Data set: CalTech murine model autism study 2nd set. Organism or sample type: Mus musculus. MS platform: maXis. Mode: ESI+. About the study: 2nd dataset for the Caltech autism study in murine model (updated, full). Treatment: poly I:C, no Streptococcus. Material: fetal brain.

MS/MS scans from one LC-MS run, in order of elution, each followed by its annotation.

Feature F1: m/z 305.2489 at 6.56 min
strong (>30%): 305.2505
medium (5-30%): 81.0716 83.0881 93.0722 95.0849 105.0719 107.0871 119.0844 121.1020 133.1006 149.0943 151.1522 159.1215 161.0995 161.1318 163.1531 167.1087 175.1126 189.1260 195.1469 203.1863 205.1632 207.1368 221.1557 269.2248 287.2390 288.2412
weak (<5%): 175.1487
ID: The ion is C20H33O2+. (p = 1.00).
Annotated peaks: 305.2505 C20H33O2+ precursor | 287.2390 C20H31O+ (H2O lost) | 269.2248 C20H29+ (2 H2O lost) | 221.1557 C14H21O2+ (C6H12 lost) | 207.1368 C13H19O2+ (C7H14 lost) | 175.1487 C13H19+ | 175.1126 C12H15O+ | 167.1087 C10H15O2+ | 161.1318 C12H17+ | 133.1006 C10H13+ | 121.1020 C9H13+ | 119.0844 C9H11+ | 107.0871 C8H11+ | 105.0719 C8H9+ | 95.0849 C7H11+ | 93.0722 C7H9+ | 81.0716 C6H9+

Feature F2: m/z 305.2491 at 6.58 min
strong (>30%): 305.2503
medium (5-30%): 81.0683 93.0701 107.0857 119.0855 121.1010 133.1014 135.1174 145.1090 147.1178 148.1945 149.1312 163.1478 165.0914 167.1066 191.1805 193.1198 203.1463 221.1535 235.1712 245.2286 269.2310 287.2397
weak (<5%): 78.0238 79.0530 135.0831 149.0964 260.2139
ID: Tentative: FA 20:4 (C20H32O2, [M+H]+). Compound class: fatty acid.
Annotated peaks: 305.2503 C20H33O2+ precursor | 287.2397 C20H31O+ (H2O lost) | 269.2310 C20H29+ (2 H2O lost) | 245.2286 C18H29+ (C2H4O2 lost) | 235.1712 C15H23O2+ (C5H10 lost) | 221.1535 C14H21O2+ (C6H12 lost) | 203.1463 C14H19O+ | 191.1805 C14H23+ | 167.1066 C10H15O2+ | 163.1478 C12H19+ | 149.0964 C10H13O+ | 147.1178 C11H15+ | 135.1174 C10H15+ | 135.0831 C9H11O+ | 133.1014 C10H13+ | 121.1010 C9H13+ | 119.0855 C9H11+ | 107.0857 C8H11+ | 93.0701 C7H9+ | 79.0530 C6H7+

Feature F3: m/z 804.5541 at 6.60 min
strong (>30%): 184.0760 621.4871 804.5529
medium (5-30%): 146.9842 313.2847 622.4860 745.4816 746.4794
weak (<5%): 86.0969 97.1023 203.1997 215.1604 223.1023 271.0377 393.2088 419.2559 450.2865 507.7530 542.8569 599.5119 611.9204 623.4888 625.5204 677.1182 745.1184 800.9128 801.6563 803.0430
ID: The ion is C44H80NNaO8P+. Likely class: Glycerophospholipids. (p = 0.98).
Annotated peaks: 804.5529 C44H80NNaO8P+ precursor | 746.4794 C40H70NNaO8P+ (C4H10 lost) | 745.4816 C41H71NaO8P+ (C3H9N lost) | 203.1997 C12H27O2+ | 97.1023 C7H13+ | 86.0969 C5H12N+

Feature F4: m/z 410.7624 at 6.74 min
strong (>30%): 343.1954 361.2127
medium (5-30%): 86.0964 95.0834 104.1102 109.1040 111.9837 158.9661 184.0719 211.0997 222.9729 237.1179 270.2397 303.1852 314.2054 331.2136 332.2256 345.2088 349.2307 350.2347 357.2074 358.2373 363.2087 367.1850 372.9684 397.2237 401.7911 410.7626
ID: Unknown.

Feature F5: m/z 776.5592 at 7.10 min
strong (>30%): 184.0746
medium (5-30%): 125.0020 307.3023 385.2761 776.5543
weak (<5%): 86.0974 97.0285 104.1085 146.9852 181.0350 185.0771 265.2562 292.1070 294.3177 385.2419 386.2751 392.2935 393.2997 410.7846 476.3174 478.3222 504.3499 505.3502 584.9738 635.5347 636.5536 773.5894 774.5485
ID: The ion is C45H79NO7P+. Likely class: Glycerophospholipids. (p = 0.98).
Annotated peaks: 307.3023 C21H39O+ | 125.0020 C2H6O4P+

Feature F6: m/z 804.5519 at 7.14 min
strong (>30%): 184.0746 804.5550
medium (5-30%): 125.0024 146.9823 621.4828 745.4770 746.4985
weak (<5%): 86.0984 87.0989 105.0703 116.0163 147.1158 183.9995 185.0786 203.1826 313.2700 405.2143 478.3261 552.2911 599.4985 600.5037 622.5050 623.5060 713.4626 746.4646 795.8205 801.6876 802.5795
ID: Lipid PC 38:7 (C46H78NO8P, [M+H]+); chains and positions are not fixed. (p = 0.91).
Annotated peaks: 804.5550 C46H79NO8P+ precursor | 745.4770 C43H70O8P+ (C3H9N lost) | 125.0024 C2H6O4P+

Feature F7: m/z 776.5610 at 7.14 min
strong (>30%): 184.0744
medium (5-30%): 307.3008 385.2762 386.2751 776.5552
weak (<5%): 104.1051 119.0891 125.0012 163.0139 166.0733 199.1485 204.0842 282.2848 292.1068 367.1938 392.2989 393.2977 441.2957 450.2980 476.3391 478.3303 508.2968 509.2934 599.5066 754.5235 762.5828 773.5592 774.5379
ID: The ion is C45H79NO7P+. Likely class: Glycerophospholipids. (p = 1.00).
Annotated peaks: 776.5552 C45H79NO7P+ precursor | 478.3303 C24H49NO6P+ | 307.3008 C21H39O+ | 184.0744 C5H15NO4P+ | 125.0012 C2H6O4P+

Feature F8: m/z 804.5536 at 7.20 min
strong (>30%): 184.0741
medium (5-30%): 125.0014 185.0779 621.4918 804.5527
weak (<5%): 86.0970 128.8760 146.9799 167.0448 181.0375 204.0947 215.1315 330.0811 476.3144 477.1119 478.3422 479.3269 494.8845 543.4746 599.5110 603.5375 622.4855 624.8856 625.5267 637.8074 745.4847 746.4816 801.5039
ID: Lipid PC 38:7 (C46H78NO8P, [M+H]+); chains and positions are not fixed. (p = 0.92).
Annotated peaks: 804.5527 C46H79NO8P+ precursor | 745.4847 C43H70O8P+ (C3H9N lost) | 184.0741 C5H15NO4P+ | 125.0014 C2H6O4P+ | 86.0970 C5H12N+

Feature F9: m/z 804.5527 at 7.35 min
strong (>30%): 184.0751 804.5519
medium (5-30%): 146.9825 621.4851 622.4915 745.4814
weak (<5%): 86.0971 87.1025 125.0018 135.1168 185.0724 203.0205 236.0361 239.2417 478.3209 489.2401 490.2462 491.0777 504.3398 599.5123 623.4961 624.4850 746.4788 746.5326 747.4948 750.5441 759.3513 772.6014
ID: The ion is C44H80NNaO8P+. Likely class: Glycerophospholipids. (p = 0.98).
Annotated peaks: 804.5519 C44H80NNaO8P+ precursor | 746.4788 C40H70NNaO8P+ (C4H10 lost) | 745.4814 C41H71NaO8P+ (C3H9N lost) | 146.9825 C2H5NaO4P+

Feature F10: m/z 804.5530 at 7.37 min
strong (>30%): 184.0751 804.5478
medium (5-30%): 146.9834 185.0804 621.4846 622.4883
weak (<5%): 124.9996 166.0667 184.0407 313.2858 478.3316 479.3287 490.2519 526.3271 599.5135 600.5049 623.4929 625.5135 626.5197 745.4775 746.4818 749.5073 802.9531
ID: Lipid PC 38:7 (C46H78NO8P, [M+H]+); chains and positions are not fixed. (p = 0.98).
Annotated peaks: 745.4775 C43H70O8P+ (C3H9N lost) | 146.9834 C4H4O4P+ | 124.9996 C2H6O4P+

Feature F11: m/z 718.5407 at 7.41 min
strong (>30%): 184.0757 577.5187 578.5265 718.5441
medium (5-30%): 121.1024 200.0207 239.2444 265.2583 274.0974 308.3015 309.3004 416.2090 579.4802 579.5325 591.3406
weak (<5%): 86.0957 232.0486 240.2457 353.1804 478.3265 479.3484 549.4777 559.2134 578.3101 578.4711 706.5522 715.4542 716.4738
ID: The ion is C39H77NO8P+. Likely class: Glycerophospholipids. (p = 1.00).
Annotated peaks: 718.5441 C39H77NO8P+ precursor | 578.5265 C33H73NO4P+ | 577.5187 C37H69O4+ | 478.3265 C24H49NO6P+ | 121.1024 C9H13+ | 86.0957 C5H12N+

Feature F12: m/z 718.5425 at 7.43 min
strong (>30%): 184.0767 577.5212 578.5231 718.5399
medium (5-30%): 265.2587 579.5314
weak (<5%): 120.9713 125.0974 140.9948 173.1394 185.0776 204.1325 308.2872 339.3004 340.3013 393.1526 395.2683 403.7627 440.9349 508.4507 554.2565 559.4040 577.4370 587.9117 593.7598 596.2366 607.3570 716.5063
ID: The ion is C39H77NO8P+. Likely class: Glycerophospholipids. (p = 1.00).
Annotated peaks: 718.5399 C39H77NO8P+ precursor | 577.5212 C37H69O4+ | 184.0767 C12H10NO+

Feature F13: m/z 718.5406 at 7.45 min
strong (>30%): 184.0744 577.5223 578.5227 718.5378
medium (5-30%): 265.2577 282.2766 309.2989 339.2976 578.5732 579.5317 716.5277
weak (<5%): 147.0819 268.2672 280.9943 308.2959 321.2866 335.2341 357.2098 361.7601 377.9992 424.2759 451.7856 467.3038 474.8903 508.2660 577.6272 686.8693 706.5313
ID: The ion is C39H77NO8P+. Likely class: Glycerophospholipids. (p = 1.00).
Annotated peaks: 718.5378 C39H77NO8P+ precursor | 577.5223 C37H69O4+ | 268.2672 C17H34NO+ | 184.0744 C5H15NO4P+

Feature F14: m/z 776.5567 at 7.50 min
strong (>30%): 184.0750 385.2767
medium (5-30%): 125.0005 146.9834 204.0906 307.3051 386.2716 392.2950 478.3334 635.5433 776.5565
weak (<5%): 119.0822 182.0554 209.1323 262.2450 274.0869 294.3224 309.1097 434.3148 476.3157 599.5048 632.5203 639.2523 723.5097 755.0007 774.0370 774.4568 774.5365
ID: The ion is C45H79NO7P+. Likely class: Glycerophospholipids. (p = 0.98).
Annotated peaks: 776.5565 C45H79NO7P+ precursor | 635.5433 C43H71O3+ | 478.3334 C24H49NO6P+ | 307.3051 C21H39O+ | 146.9834 C4H4O4P+ | 125.0005 C2H6O4P+

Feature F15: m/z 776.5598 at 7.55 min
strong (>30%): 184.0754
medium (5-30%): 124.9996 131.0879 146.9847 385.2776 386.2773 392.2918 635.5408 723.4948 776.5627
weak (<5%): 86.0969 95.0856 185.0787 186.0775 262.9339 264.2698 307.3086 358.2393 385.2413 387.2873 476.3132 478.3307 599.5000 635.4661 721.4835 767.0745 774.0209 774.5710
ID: The ion is C45H79NO7P+. Likely class: Glycerophospholipids. (p = 1.00).
Annotated peaks: 776.5627 C45H79NO7P+ precursor | 478.3307 C24H49NO6P+ | 392.2918 C20H43NO4P+ | 264.2698 C18H34N+ | 146.9847 C4H4O4P+ | 131.0879 C10H11+ | 124.9996 C2H6O4P+ | 86.0969 C5H12N+

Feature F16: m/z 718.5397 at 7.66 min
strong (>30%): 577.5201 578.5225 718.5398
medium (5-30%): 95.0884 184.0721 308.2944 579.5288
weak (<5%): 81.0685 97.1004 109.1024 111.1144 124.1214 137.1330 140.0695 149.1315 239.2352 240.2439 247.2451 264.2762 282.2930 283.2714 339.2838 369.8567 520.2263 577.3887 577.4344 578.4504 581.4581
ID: The ion is C39H77NO8P+. Likely class: Glycerophospholipids. (p = 1.00).
Annotated peaks: 718.5398 C39H77NO8P+ precursor | 577.5201 C37H69O4+ | 308.2944 C20H38NO+ | 137.1330 C10H17+

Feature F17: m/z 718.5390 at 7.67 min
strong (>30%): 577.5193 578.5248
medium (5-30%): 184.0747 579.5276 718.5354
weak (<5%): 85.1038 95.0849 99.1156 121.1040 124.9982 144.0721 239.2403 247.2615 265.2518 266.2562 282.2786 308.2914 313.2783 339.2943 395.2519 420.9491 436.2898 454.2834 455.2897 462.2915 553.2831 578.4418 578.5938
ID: The ion is C39H77NO8P+. Likely class: Glycerophospholipids. (p = 1.00).
Annotated peaks: 718.5354 C39H77NO8P+ precursor | 577.5193 C37H69O4+ | 282.2786 C18H36NO+

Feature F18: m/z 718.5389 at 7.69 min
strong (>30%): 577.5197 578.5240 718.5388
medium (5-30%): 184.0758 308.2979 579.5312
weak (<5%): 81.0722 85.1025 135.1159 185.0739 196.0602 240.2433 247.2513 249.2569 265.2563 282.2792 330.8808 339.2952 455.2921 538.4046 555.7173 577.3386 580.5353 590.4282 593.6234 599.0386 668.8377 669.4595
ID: The ion is C39H77NO8P+. Likely class: Glycerophospholipids. (p = 1.00).
Annotated peaks: 718.5388 C39H77NO8P+ precursor | 577.5197 C37H69O4+ | 308.2979 C20H38NO+ | 282.2792 C18H36NO+ | 135.1159 C10H15+

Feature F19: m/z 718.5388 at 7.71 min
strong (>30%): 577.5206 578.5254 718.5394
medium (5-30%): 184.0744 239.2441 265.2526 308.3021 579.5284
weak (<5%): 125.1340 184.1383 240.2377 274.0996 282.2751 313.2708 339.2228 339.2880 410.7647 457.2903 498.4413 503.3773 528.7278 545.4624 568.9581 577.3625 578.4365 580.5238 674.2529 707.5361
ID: The ion is C39H77NO8P+. Likely class: Glycerophospholipids. (p = 1.00).
Annotated peaks: 718.5394 C39H77NO8P+ precursor | 578.5254 C33H73NO4P+ | 577.5206 C37H69O4+ | 265.2526 C18H33O+ | 184.0744 C5H15NO4P+

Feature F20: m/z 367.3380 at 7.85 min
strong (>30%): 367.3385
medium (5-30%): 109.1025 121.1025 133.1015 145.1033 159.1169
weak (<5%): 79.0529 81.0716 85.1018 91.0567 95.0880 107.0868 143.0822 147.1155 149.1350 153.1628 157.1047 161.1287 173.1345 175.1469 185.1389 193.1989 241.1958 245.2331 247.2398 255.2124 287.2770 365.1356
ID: The ion is C27H43+. (p = 0.92).
Annotated peaks: 367.3385 C27H43+ precursor | 287.2770 C21H35+ (C6H8 lost) | 255.2124 C19H27+ | 241.1958 C18H25+ | 173.1345 C13H17+ | 159.1169 C12H15+ | 149.1350 C11H17+ | 145.1033 C11H13+ | 133.1015 C10H13+ | 121.1025 C9H13+ | 109.1025 C8H13+ | 107.0868 C8H11+ | 95.0880 C7H11+ | 91.0567 C7H7+ | 85.1018 C6H13+ | 81.0716 C6H9+ | 79.0529 C6H7+
Ranked candidates: CC(C)=CCCC(C)C1CCC2C3CC=C4C=CCCC4(C)C3CCC12C as [M+H]+ 0.07 | 22R-hydroxycholesterol (LMST01010086), CC(C)CCC(O)C(C)C1CCC2C3CC=C4CC(O)CCC4(C)C3CCC12C as [M+H-2H2O]+ 0.05 | cholest-5-ene-3beta,24-diol, CC(C)C(O)CCC(C)C1CCC2C3CC=C4CC(O)CCC4(C)C3CCC12C as [M+H-2H2O]+ 0.04 | 20S-Hydroxycholesterol, CC(C)CCCC(C)(O)C1CCC2C3CC=C4CC(O)CCC4(C)C3CCC21C as [M+H-2H2O]+ 0.03 | none of these 0.81
